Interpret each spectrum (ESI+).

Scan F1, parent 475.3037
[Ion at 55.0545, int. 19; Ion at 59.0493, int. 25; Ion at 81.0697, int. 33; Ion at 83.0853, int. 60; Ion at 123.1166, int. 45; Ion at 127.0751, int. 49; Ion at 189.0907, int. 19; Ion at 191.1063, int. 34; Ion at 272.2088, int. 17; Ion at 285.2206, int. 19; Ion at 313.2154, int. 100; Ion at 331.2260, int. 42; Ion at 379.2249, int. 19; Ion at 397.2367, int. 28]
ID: The ion is C28H43O6+. Estimated probability 0.99. tR 336 s.
Peaks:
m/z 55.0545 C4H7+
m/z 59.0493 C3H7O+
m/z 81.0697 C6H9+
m/z 83.0853 C6H11+
m/z 123.1166 C9H15+
m/z 127.0751 C7H11O2+
m/z 189.0907 C12H13O2+
m/z 191.1063 C12H15O2+
m/z 285.2206 C20H29O+
m/z 313.2154 C21H29O2+
m/z 331.2260 C21H31O3+
m/z 379.2249 C25H31O3+ (C3H12O3 lost)
m/z 397.2367 C25H33O4+ (C3H10O2 lost)

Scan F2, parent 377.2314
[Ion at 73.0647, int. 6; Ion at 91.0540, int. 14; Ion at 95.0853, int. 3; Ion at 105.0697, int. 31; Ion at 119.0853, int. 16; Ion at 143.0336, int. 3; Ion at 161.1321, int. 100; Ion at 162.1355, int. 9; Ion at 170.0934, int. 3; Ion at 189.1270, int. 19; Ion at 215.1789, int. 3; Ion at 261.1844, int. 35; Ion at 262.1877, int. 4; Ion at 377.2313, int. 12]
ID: The ion is C22H33O5+. Likely class: Prenol lipids. Estimated probability 0.98. tR 336 s.
Peaks:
m/z 73.0647 C4H9O+
m/z 91.0540 C7H7+
m/z 105.0697 C8H9+
m/z 119.0853 C9H11+
m/z 161.1321 C12H17+
m/z 189.1270 C13H17O+
m/z 261.1844 C17H25O2+
m/z 377.2313 precursor

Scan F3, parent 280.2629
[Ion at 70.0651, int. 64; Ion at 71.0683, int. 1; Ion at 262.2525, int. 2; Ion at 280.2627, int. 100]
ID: The ion is C18H34NO+. Estimated probability 0.99. tR 337 s.
Peaks:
m/z 70.0651 C4H8N+
m/z 280.2627 precursor

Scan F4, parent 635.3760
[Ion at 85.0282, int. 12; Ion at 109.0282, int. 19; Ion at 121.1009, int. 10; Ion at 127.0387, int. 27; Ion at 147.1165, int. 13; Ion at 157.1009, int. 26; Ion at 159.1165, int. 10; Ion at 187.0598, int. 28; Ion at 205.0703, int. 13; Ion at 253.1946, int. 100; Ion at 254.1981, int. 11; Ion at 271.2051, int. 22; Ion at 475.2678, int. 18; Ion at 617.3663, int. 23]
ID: C35H55O10+; most likely C35H54O10 as [M+H]+. No structure assigned. Likely class: Steroids and steroid derivatives. Estimated probability 0.98. tR 338 s.
Peaks:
m/z 85.0282 C4H5O2+
m/z 109.0282 C6H5O2+
m/z 121.1009 C9H13+
m/z 127.0387 C6H7O3+
m/z 147.1165 C11H15+
m/z 157.1009 C12H13+
m/z 159.1165 C12H15+
m/z 187.0598 C8H11O5+
m/z 205.0703 C8H13O6+
m/z 253.1946 C19H25+
m/z 271.2051 C19H27O+
m/z 475.2678 C27H39O7+
m/z 617.3663 C35H53O9+ (H2O lost)

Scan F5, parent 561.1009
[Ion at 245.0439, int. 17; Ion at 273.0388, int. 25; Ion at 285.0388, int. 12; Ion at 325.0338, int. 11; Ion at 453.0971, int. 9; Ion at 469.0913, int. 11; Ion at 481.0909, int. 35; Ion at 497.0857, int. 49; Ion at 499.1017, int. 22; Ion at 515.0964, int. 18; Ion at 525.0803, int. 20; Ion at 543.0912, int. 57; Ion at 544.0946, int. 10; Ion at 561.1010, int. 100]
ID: C29H21O12+; most likely C29H20O12 as [M+H]+. No structure assigned. Estimated probability 0.98. tR 338 s.
Possible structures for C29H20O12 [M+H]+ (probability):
Alternarlactone B, COc1cc(O)c2c(c1)C1=CC(=O)C3(O)Oc4c(O)cc5oc(=O)c6c(O)cc(OC)cc6c5c4C3C1(C)OC2=O (0.13)
Verrulactone E, COc1cc(O)c2c(c1)C1=CC(=O)C3(O)c4c(OC)cc(O)c5c(=O)oc6cc(O)c(O)c(c6c45)C3C1(C)OC2=O (0.10)
other (0.77)
Peaks:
m/z 245.0439 C13H9O5+
m/z 273.0388 C14H9O6+
m/z 285.0388 C15H9O6+
m/z 325.0338 C17H9O7+
m/z 453.0971 C27H17O7+
m/z 469.0913 C27H17O8+ (C2H4O4 lost)
m/z 481.0909 C28H17O8+ (CH4O4 lost)
m/z 497.0857 C28H17O9+ (CH2O2 + H2O lost)
m/z 499.1017 C28H19O9+ (CH2O3 lost)
m/z 515.0964 C28H19O10+ (CH2O2 lost)
m/z 525.0803 C29H17O10+ (2 H2O lost)
m/z 543.0912 C29H19O11+ (H2O lost)
m/z 561.1010 precursor

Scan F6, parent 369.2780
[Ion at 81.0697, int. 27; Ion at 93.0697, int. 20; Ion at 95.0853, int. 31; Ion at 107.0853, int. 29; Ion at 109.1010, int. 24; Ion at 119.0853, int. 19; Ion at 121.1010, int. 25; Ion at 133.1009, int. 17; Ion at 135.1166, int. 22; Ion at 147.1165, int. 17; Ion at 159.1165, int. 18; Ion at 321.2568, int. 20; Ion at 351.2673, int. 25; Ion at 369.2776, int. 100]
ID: The ion is C25H37O2+. Estimated probability 1.00. tR 339 s.
Peaks:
m/z 81.0697 C6H9+
m/z 93.0697 C7H9+
m/z 95.0853 C7H11+
m/z 107.0853 C8H11+
m/z 109.1010 C8H13+
m/z 119.0853 C9H11+
m/z 121.1010 C9H13+
m/z 133.1009 C10H13+
m/z 135.1166 C10H15+
m/z 147.1165 C11H15+
m/z 159.1165 C12H15+
m/z 321.2568 C24H33+ (CH4O2 lost)
m/z 351.2673 C25H35O+ (H2O lost)
m/z 369.2776 precursor

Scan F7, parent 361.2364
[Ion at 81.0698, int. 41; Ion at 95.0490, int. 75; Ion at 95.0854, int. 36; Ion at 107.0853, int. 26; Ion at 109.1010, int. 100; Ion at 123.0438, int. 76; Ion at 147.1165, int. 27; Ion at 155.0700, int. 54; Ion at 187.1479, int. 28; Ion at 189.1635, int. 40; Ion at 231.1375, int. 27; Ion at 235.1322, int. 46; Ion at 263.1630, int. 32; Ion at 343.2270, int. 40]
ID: The ion is C22H33O4+. Likely class: Prenol lipids. Estimated probability 1.00. tR 339 s.
Peaks:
m/z 81.0698 C6H9+
m/z 95.0490 C6H7O+
m/z 95.0854 C7H11+
m/z 107.0853 C8H11+
m/z 109.1010 C8H13+
m/z 123.0438 C7H7O2+
m/z 147.1165 C11H15+
m/z 155.0700 C8H11O3+
m/z 187.1479 C14H19+
m/z 189.1635 C14H21+
m/z 231.1375 C15H19O2+
m/z 235.1322 C14H19O3+
m/z 263.1630 C16H23O3+ (C6H10O lost)
m/z 343.2270 C22H31O3+ (H2O lost)

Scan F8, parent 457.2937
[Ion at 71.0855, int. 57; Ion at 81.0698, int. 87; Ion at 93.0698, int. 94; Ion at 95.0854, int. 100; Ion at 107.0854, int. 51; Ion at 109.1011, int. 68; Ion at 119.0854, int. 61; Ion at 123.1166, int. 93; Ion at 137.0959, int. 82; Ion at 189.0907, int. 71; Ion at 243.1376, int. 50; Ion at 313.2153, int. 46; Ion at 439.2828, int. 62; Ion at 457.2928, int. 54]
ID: The ion is C28H41O5+. Estimated probability 1.00. tR 340 s.
Peaks:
m/z 71.0855 C5H11+
m/z 81.0698 C6H9+
m/z 93.0698 C7H9+
m/z 95.0854 C7H11+
m/z 107.0854 C8H11+
m/z 109.1011 C8H13+
m/z 119.0854 C9H11+
m/z 123.1166 C9H15+
m/z 137.0959 C9H13O+
m/z 189.0907 C12H13O2+
m/z 243.1376 C16H19O2+
m/z 313.2153 C21H29O2+
m/z 439.2828 C28H39O4+ (H2O lost)
m/z 457.2928 precursor

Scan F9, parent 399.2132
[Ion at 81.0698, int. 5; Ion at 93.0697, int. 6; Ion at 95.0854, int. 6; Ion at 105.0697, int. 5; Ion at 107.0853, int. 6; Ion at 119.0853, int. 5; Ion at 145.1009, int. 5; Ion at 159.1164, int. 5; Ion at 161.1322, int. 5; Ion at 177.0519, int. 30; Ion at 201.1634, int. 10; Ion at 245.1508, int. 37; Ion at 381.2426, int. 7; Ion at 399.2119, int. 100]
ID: C22H32NaO5+; most likely C22H32O5 as [M+Na]+. No structure assigned. Estimated probability 0.93. tR 340 s.
Peaks:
m/z 81.0698 C6H9+
m/z 93.0697 C7H9+
m/z 95.0854 C7H11+
m/z 105.0697 C8H9+
m/z 107.0853 C8H11+
m/z 119.0853 C9H11+
m/z 145.1009 C11H13+
m/z 159.1164 C12H15+
m/z 161.1322 C12H17+
m/z 177.0519 C8H10NaO3+
m/z 201.1634 C15H21+
m/z 245.1508 C14H22NaO2+
m/z 399.2119 precursor

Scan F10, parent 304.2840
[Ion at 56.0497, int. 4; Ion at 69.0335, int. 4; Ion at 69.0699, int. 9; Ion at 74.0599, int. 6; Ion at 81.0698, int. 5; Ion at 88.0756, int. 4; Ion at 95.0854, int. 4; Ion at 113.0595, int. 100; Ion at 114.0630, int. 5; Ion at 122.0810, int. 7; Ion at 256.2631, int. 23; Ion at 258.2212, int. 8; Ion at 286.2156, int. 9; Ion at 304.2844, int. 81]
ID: The ion is C17H38NO3+. Estimated probability 0.99. tR 341 s.
Peaks:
m/z 69.0699 C5H9+
m/z 74.0599 C3H8NO+
m/z 81.0698 C6H9+
m/z 95.0854 C7H11+
m/z 113.0595 C6H9O2+
m/z 122.0810 C4H12NO3+
m/z 256.2631 C16H34NO+ (CH4O2 lost)
m/z 304.2844 precursor

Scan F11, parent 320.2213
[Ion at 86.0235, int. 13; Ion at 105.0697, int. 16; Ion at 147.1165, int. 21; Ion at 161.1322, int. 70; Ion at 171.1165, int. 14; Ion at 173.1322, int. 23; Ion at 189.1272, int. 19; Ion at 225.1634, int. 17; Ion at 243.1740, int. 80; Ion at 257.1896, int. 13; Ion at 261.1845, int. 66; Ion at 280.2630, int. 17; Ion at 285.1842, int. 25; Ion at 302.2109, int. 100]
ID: The ion is C19H30NO3+. Estimated probability 0.99. tR 341 s.
Peaks:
m/z 86.0235 C3H4NO2+
m/z 105.0697 C8H9+
m/z 147.1165 C11H15+
m/z 161.1322 C12H17+
m/z 171.1165 C13H15+
m/z 173.1322 C13H17+
m/z 189.1272 C13H17O+
m/z 225.1634 C17H21+ (C2H9NO3 lost)
m/z 243.1740 C17H23O+ (C2H7NO2 lost)
m/z 257.1896 C18H25O+ (CH5NO2 lost)
m/z 261.1845 C17H25O2+ (C2H5NO lost)
m/z 285.1842 C19H25O2+ (H2O + NH3 lost)
m/z 302.2109 C19H28NO2+ (H2O lost)

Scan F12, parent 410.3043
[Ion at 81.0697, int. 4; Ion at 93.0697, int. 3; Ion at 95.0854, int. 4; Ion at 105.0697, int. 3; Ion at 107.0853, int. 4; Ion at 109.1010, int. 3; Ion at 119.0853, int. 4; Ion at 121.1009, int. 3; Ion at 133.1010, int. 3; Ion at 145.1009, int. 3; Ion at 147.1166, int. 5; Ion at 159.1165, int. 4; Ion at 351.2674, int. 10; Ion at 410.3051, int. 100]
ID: The ion is C27H40NO2+. Estimated probability 0.93. tR 342 s.
Peaks:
m/z 81.0697 C6H9+
m/z 93.0697 C7H9+
m/z 95.0854 C7H11+
m/z 105.0697 C8H9+
m/z 107.0853 C8H11+
m/z 109.1010 C8H13+
m/z 119.0853 C9H11+
m/z 121.1009 C9H13+
m/z 133.1010 C10H13+
m/z 145.1009 C11H13+
m/z 147.1166 C11H15+
m/z 159.1165 C12H15+
m/z 351.2674 C25H35O+ (C2H5NO lost)
m/z 410.3051 precursor

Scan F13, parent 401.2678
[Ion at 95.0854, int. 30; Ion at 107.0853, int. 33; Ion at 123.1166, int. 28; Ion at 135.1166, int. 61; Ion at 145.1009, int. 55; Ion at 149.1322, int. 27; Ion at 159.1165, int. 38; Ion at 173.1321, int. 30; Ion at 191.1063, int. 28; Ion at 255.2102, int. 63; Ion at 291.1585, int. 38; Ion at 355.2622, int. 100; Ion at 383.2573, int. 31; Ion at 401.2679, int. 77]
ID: The ion is C25H37O4+. Estimated probability 1.00. tR 342 s.
Peaks:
m/z 95.0854 C7H11+
m/z 107.0853 C8H11+
m/z 123.1166 C9H15+
m/z 135.1166 C10H15+
m/z 145.1009 C11H13+
m/z 149.1322 C11H17+
m/z 159.1165 C12H15+
m/z 173.1321 C13H17+
m/z 191.1063 C12H15O2+
m/z 255.2102 C19H27+
m/z 291.1585 C17H23O4+
m/z 355.2622 C24H35O2+ (CH2O2 lost)
m/z 383.2573 C25H35O3+ (H2O lost)
m/z 401.2679 precursor

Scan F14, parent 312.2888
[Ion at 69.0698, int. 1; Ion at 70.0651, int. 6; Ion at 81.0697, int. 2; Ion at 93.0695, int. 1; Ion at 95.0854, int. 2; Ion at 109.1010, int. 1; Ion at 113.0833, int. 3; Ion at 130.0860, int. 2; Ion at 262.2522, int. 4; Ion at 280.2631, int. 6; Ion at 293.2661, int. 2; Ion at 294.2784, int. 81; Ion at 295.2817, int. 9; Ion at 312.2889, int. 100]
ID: C19H38NO2+; most likely C19H37NO2 as [M+H]+. No structure assigned. Estimated probability 0.81. tR 344 s.
Peaks:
m/z 70.0651 C4H8N+
m/z 262.2522 C18H32N+ (CH6O2 lost)
m/z 280.2631 C18H34NO+ (CH4O lost)
m/z 294.2784 C19H36NO+ (H2O lost)
m/z 312.2889 precursor

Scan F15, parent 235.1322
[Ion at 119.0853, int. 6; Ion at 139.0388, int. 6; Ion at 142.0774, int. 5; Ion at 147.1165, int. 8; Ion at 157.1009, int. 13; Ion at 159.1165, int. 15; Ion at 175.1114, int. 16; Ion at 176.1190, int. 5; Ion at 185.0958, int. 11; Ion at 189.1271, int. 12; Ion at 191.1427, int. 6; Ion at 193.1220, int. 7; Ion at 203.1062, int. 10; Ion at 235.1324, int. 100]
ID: The ion is C14H19O3+. Likely class: Pyrans. Estimated probability 1.00. tR 345 s.
Peaks:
m/z 119.0853 C9H11+
m/z 139.0388 C7H7O3+ (C7H12 lost)
m/z 142.0774 C11H10+•
m/z 147.1165 C11H15+ (C3H4O3 lost)
m/z 157.1009 C12H13+ (C2H6O3 lost)
m/z 159.1165 C12H15+ (C2H4O3 lost)
m/z 175.1114 C12H15O+ (C2H4O2 lost)
m/z 176.1190 C12H16O+•
m/z 185.0958 C13H13O+ (CH6O2 lost)
m/z 189.1271 C13H17O+ (CH2O2 lost)
m/z 191.1427 C13H19O+ (CO2 lost)
m/z 193.1220 C12H17O2+ (C2H2O lost)
m/z 203.1062 C13H15O2+ (CH4O lost)
m/z 235.1324 precursor

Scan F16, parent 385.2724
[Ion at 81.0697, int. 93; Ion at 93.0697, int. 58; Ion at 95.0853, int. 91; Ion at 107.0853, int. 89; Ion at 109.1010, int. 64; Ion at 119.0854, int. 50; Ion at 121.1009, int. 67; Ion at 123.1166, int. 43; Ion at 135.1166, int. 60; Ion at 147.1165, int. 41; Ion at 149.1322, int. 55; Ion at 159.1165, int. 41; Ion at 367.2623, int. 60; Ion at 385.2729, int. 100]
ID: The ion is C25H37O3+. Likely class: Prenol lipids. Estimated probability 1.00. tR 345 s.
Peaks:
m/z 81.0697 C6H9+
m/z 93.0697 C7H9+
m/z 95.0853 C7H11+
m/z 107.0853 C8H11+
m/z 109.1010 C8H13+
m/z 119.0854 C9H11+
m/z 121.1009 C9H13+
m/z 123.1166 C9H15+
m/z 135.1166 C10H15+
m/z 147.1165 C11H15+
m/z 149.1322 C11H17+
m/z 159.1165 C12H15+
m/z 367.2623 C25H35O2+ (H2O lost)
m/z 385.2729 precursor

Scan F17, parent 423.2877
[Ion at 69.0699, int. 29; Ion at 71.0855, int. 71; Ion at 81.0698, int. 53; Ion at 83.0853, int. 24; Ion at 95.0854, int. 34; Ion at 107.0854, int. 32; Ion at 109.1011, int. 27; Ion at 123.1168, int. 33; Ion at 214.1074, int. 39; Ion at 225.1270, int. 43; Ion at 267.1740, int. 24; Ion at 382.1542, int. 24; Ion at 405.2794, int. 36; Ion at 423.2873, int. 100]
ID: Best ion formula, uncertain: C28H39O3+. Estimated probability 0.88. tR 349 s.
Peaks:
m/z 69.0699 C5H9+
m/z 71.0855 C5H11+
m/z 81.0698 C6H9+
m/z 83.0853 C6H11+
m/z 95.0854 C7H11+
m/z 107.0854 C8H11+
m/z 109.1011 C8H13+
m/z 123.1168 C9H15+
m/z 225.1270 C16H17O+
m/z 267.1740 C19H23O+
m/z 405.2794 C28H37O2+ (H2O lost)
m/z 423.2873 precursor

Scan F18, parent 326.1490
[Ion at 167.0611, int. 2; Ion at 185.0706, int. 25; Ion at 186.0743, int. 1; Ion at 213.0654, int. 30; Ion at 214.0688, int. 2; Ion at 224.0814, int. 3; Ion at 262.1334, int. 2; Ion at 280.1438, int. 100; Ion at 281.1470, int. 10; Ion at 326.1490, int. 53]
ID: C18H20N3O3+; most likely C18H19N3O3 as [M+H]+. No structure assigned. Estimated probability 1.00. tR 350 s.
Possible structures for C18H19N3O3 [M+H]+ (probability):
CCC(C)C(NC(=O)c1cc2c(cn1)[nH]c1ccccc12)C(=O)O (0.05)
CC(C)CC(NC(=O)c1nccc2c1[nH]c1ccccc12)C(=O)O (in silico) (0.04)
CC(C)CC(NC(=O)c1cc2c(cn1)[nH]c1ccccc12)C(=O)O (0.03)
other (0.88)
Peaks:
m/z 185.0706 C11H9N2O+
m/z 213.0654 C12H9N2O2+
m/z 280.1438 C17H18N3O+ (CH2O2 lost)
m/z 326.1490 precursor

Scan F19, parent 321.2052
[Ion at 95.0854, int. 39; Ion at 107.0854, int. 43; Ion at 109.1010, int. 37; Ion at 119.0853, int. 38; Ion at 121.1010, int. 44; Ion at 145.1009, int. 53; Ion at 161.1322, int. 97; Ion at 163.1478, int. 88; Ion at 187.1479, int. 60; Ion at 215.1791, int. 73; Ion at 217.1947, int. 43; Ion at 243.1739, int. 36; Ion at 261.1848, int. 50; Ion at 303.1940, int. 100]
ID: The ion is C19H29O4+. Estimated probability 1.00. tR 350 s.
Peaks:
m/z 95.0854 C7H11+
m/z 107.0854 C8H11+
m/z 109.1010 C8H13+
m/z 119.0853 C9H11+
m/z 121.1010 C9H13+
m/z 145.1009 C11H13+
m/z 161.1322 C12H17+
m/z 163.1478 C12H19+
m/z 187.1479 C14H19+
m/z 215.1791 C16H23+
m/z 217.1947 C16H25+
m/z 243.1739 C17H23O+ (C2H6O3 lost)
m/z 261.1848 C17H25O2+ (C2H4O2 lost)
m/z 303.1940 C19H27O3+ (H2O lost)

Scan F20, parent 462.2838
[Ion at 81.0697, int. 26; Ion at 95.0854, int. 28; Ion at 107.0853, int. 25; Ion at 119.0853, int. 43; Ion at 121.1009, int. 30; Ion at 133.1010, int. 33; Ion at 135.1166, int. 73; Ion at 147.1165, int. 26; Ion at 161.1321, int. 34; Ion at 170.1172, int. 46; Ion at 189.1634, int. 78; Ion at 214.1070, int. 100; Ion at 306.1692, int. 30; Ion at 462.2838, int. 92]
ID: C26H40NO6+; most likely C26H39NO6 as [M+H]+. No structure assigned. Estimated probability 0.86. tR 351 s.
Peaks:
m/z 81.0697 C6H9+
m/z 95.0854 C7H11+
m/z 107.0853 C8H11+
m/z 119.0853 C9H11+
m/z 121.1009 C9H13+
m/z 133.1010 C10H13+
m/z 135.1166 C10H15+
m/z 147.1165 C11H15+
m/z 161.1321 C12H17+
m/z 170.1172 C9H16NO2+
m/z 189.1634 C14H21+
m/z 214.1070 C10H16NO4+
m/z 306.1692 C17H24NO4+
m/z 462.2838 precursor

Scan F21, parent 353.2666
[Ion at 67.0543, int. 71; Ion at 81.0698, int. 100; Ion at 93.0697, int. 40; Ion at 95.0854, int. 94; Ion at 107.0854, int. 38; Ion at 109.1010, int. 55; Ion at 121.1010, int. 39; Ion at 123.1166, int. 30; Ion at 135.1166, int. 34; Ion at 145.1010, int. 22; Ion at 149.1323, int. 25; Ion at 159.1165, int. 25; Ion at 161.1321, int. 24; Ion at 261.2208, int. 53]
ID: Lipid MG 18:3 (C21H36O4, [M+H]+); chains and positions are not fixed. Estimated probability 0.93. tR 351 s.
Peaks:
m/z 67.0543 C5H7+
m/z 81.0698 C6H9+
m/z 93.0697 C7H9+
m/z 95.0854 C7H11+
m/z 107.0854 C8H11+
m/z 109.1010 C8H13+
m/z 121.1010 C9H13+
m/z 123.1166 C9H15+
m/z 135.1166 C10H15+
m/z 145.1010 C11H13+
m/z 149.1323 C11H17+
m/z 159.1165 C12H15+
m/z 161.1321 C12H17+
m/z 261.2208 C18H29O+ (C3H8O3 lost)

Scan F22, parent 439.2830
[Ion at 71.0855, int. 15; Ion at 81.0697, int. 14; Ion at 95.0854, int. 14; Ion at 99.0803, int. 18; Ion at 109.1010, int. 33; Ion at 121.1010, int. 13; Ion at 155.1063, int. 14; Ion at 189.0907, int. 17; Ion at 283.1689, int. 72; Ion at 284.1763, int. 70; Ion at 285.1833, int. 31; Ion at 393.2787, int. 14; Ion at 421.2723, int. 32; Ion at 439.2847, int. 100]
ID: The ion is C28H39O4+. Estimated probability 0.99. tR 353 s.
Peaks:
m/z 71.0855 C5H11+
m/z 81.0697 C6H9+
m/z 95.0854 C7H11+
m/z 99.0803 C6H11O+
m/z 109.1010 C8H13+
m/z 121.1010 C9H13+
m/z 155.1063 C9H15O2+
m/z 189.0907 C12H13O2+
m/z 283.1689 C19H23O2+
m/z 284.1763 C19H24O2+•
m/z 393.2787 C27H37O2+ (CH2O2 lost)
m/z 421.2723 C28H37O3+ (H2O lost)
m/z 439.2847 precursor

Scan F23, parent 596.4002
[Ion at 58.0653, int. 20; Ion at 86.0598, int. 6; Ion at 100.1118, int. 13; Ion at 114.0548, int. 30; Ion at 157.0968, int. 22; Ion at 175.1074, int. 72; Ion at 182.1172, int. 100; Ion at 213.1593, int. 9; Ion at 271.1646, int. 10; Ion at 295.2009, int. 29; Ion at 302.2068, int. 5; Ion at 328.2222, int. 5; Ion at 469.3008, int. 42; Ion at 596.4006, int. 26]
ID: C30H54N5O7+; most likely C30H53N5O7 as [M+H]+. No structure assigned. Estimated probability 0.99. tR 353 s.
Peaks:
m/z 58.0653 C3H8N+
m/z 86.0598 C4H8NO+
m/z 100.1118 C6H14N+
m/z 114.0548 C5H8NO2+
m/z 157.0968 C7H13N2O2+
m/z 175.1074 C7H15N2O3+
m/z 182.1172 C10H16NO2+
m/z 213.1593 C11H21N2O2+
m/z 271.1646 C13H23N2O4+
m/z 295.2009 C16H27N2O3+
m/z 302.2068 C14H28N3O4+
m/z 328.2222 C16H30N3O4+
m/z 469.3008 C23H41N4O6+
m/z 596.4006 precursor

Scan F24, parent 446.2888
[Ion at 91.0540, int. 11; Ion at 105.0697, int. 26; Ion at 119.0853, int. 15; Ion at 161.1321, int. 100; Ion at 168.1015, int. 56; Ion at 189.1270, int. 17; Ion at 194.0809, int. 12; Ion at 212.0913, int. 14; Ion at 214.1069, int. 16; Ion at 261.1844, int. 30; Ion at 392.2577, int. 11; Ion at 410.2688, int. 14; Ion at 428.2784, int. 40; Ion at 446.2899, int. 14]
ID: The ion is C26H40NO5+. Estimated probability 0.98. tR 354 s.
Peaks:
m/z 91.0540 C7H7+
m/z 105.0697 C8H9+
m/z 119.0853 C9H11+
m/z 161.1321 C12H17+
m/z 168.1015 C9H14NO2+
m/z 189.1270 C13H17O+
m/z 194.0809 C10H12NO3+
m/z 212.0913 C10H14NO4+
m/z 214.1069 C10H16NO4+
m/z 261.1844 C17H25O2+
m/z 392.2577 C26H34NO2+ (3 H2O lost)
m/z 410.2688 C26H36NO3+ (2 H2O lost)
m/z 428.2784 C26H38NO4+ (H2O lost)
m/z 446.2899 precursor

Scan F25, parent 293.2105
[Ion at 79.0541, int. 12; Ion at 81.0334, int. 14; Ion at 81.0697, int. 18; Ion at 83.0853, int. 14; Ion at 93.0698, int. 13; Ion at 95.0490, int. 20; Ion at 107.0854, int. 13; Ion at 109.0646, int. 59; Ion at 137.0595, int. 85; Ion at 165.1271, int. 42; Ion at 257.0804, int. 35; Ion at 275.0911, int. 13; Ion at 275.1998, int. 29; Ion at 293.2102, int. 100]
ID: The ion is C18H29O3+. Possibly formed in the source. Estimated probability 0.99. tR 354 s.
Peaks:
m/z 79.0541 C6H7+
m/z 81.0334 C5H5O+
m/z 81.0697 C6H9+
m/z 83.0853 C6H11+
m/z 93.0698 C7H9+
m/z 95.0490 C6H7O+
m/z 107.0854 C8H11+
m/z 109.0646 C7H9O+
m/z 137.0595 C8H9O2+
m/z 165.1271 C11H17O+
m/z 275.1998 C18H27O2+ (H2O lost)
m/z 293.2102 precursor

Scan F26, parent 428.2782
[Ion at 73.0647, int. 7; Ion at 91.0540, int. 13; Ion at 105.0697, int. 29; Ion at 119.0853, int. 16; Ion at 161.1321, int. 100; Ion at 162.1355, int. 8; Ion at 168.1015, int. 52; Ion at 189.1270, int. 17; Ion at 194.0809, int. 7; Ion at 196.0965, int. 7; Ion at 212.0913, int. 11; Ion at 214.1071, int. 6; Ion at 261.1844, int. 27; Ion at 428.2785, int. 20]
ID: The ion is C26H38NO4+. Estimated probability 0.98. tR 355 s.
Peaks:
m/z 73.0647 C4H9O+
m/z 91.0540 C7H7+
m/z 105.0697 C8H9+
m/z 119.0853 C9H11+
m/z 161.1321 C12H17+
m/z 168.1015 C9H14NO2+
m/z 189.1270 C13H17O+
m/z 194.0809 C10H12NO3+
m/z 196.0965 C10H14NO3+
m/z 212.0913 C10H14NO4+
m/z 214.1071 C10H16NO4+
m/z 261.1844 C17H25O2+
m/z 428.2785 precursor

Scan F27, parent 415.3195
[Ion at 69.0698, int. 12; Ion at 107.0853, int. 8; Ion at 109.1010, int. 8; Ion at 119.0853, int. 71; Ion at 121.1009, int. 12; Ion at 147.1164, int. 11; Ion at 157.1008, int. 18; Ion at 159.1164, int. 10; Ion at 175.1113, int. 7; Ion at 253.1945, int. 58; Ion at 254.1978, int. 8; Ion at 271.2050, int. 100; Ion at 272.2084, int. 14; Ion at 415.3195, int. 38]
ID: C27H42O3, seen as [M+H]+. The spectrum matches diosgenin, CC1CCC2(OC1)OC1CC3C4CC=C5CC(O)CCC5(C)C4CCC3(C)C1C2C (MSI level 2). tR 355 s.
Peaks:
m/z 107.0853 C8H11+
m/z 109.1010 C8H13+
m/z 119.0853 C9H11+
m/z 121.1009 C9H13+
m/z 147.1164 C11H15+
m/z 157.1008 C12H13+
m/z 159.1164 C12H15+
m/z 175.1113 C12H15O+
m/z 253.1945 C19H25+
m/z 271.2050 C19H27O+
m/z 415.3195 precursor

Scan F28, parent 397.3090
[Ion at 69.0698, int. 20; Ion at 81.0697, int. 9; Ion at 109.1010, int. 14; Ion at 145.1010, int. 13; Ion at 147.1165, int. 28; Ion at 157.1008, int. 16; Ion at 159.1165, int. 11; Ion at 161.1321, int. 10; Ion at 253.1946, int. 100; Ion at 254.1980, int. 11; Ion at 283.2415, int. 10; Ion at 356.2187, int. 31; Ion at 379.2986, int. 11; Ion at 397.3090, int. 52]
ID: The ion is C27H41O2+. Estimated probability 1.00. tR 356 s.
Possible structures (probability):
diosgenin, CC1CCC2(OC1)OC1CC3C4CC=C5CC(O)CCC5(C)C4CCC3(C)C1C2C as [M+H-H2O]+ (0.08)
CC1CCC2(OC1)OC1CC3C4CC=C5CC=CCC5(C)C4CCC3(C)C1C2C as [M+H]+ (in silico) (0.03)
Pseudodiosgenin, CC1=C(CCC(C)CO)OC2CC3C4CC=C5CC(O)CCC5(C)C4CCC3(C)C12 as [M+H-H2O]+ (0.03)
other (0.86)
Peaks:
m/z 69.0698 C5H9+
m/z 81.0697 C6H9+
m/z 109.1010 C8H13+
m/z 145.1010 C11H13+
m/z 147.1165 C11H15+
m/z 157.1008 C12H13+
m/z 159.1165 C12H15+
m/z 161.1321 C12H17+
m/z 253.1946 C19H25+
m/z 283.2415 C21H31+
m/z 379.2986 C27H39O+ (H2O lost)
m/z 397.3090 precursor

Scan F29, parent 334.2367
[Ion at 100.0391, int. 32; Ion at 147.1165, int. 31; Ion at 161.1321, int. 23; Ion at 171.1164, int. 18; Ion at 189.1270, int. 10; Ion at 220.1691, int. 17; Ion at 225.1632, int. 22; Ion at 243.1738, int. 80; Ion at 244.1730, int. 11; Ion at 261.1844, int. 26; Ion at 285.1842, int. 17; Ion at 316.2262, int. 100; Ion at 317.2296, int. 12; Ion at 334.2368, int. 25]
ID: The ion is C20H32NO3+. Estimated probability 0.99. tR 356 s.
Peaks:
m/z 100.0391 C4H6NO2+
m/z 147.1165 C11H15+
m/z 161.1321 C12H17+
m/z 171.1164 C13H15+
m/z 189.1270 C13H17O+
m/z 220.1691 C14H22NO+
m/z 225.1632 C17H21+
m/z 243.1738 C17H23O+ (C3H9NO2 lost)
m/z 261.1844 C17H25O2+ (C3H7NO lost)
m/z 285.1842 C19H25O2+ (CH7NO lost)
m/z 316.2262 C20H30NO2+ (H2O lost)
m/z 334.2368 precursor

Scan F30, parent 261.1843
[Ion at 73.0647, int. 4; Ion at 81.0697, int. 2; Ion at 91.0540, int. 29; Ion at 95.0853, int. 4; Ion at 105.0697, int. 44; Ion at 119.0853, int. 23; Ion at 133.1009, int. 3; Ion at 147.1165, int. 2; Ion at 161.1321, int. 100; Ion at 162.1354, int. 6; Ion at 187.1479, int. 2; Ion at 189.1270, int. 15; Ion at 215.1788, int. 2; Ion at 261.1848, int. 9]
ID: The ion is C17H25O2+. Likely class: Prenol lipids. Estimated probability 1.00. tR 357 s.
Peaks:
m/z 91.0540 C7H7+
m/z 105.0697 C8H9+
m/z 119.0853 C9H11+
m/z 161.1321 C12H17+
m/z 189.1270 C13H17O+ (C4H8O lost)
m/z 261.1848 precursor

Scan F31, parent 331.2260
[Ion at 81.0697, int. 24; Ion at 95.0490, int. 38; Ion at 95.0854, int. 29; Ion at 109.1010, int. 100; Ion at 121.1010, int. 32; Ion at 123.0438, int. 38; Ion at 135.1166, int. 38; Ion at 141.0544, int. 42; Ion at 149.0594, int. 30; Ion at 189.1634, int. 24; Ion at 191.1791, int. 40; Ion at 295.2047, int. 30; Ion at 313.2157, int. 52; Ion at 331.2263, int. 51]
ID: C21H31O3+; most likely C21H30O3 as [M+H]+. No structure assigned. Likely class: Prenol lipids. Estimated probability 0.89. tR 357 s.
Peaks:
m/z 81.0697 C6H9+
m/z 95.0490 C6H7O+
m/z 95.0854 C7H11+
m/z 109.1010 C8H13+
m/z 121.1010 C9H13+
m/z 123.0438 C7H7O2+
m/z 135.1166 C10H15+
m/z 141.0544 C7H9O3+
m/z 149.0594 C9H9O2+
m/z 189.1634 C14H21+
m/z 191.1791 C14H23+
m/z 295.2047 C21H27O+ (2 H2O lost)
m/z 313.2157 C21H29O2+ (H2O lost)
m/z 331.2263 precursor

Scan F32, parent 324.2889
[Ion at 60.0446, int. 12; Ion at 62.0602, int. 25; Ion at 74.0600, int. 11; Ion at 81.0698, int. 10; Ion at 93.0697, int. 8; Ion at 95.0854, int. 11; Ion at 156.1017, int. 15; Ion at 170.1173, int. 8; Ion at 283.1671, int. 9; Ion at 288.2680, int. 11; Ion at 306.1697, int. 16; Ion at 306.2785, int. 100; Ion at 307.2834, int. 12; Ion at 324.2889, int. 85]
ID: The ion is C20H38NO2+. Possibly formed in the source. Estimated probability 1.00. tR 357 s.
Peaks:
m/z 60.0446 C2H6NO+
m/z 62.0602 C2H8NO+
m/z 74.0600 C3H8NO+
m/z 81.0698 C6H9+
m/z 93.0697 C7H9+
m/z 95.0854 C7H11+
m/z 156.1017 C8H14NO2+
m/z 170.1173 C9H16NO2+
m/z 288.2680 C20H34N+ (2 H2O lost)
m/z 306.2785 C20H36NO+ (H2O lost)
m/z 324.2889 precursor

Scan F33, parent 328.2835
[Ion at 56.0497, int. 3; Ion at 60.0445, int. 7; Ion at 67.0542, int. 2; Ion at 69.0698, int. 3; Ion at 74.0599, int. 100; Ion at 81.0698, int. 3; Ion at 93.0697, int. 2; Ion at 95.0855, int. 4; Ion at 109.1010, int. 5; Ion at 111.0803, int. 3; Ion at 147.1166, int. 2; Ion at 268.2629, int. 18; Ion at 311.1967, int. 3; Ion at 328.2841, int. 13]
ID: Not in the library, but it fragments like 3-hydroxyhexadecanoyl serine (CCCCCCCCCCCCCC(O)CC(=O)NC(CO)C(=O)O) offset by -31.9898 = -O2. 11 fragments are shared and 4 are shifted. Likely C19H37NO3, observed as [M+H]+. The formula is firmer than the structure. tR 360 s.
Peaks:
m/z 56.0497 C3H6N+
m/z 60.0445 C2H6NO+
m/z 67.0542 C5H7+
m/z 69.0698 C5H9+
m/z 74.0599 C3H8NO+
m/z 81.0698 C6H9+
m/z 93.0697 C7H9+
m/z 95.0855 C7H11+
m/z 109.1010 C8H13+
m/z 328.2841 precursor

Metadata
Species: Alternaria
MS platform: Q Exactive
Run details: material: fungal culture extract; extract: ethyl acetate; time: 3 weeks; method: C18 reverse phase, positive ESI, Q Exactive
Study: Chemical and Genetic Fungal Diversity
MassIVE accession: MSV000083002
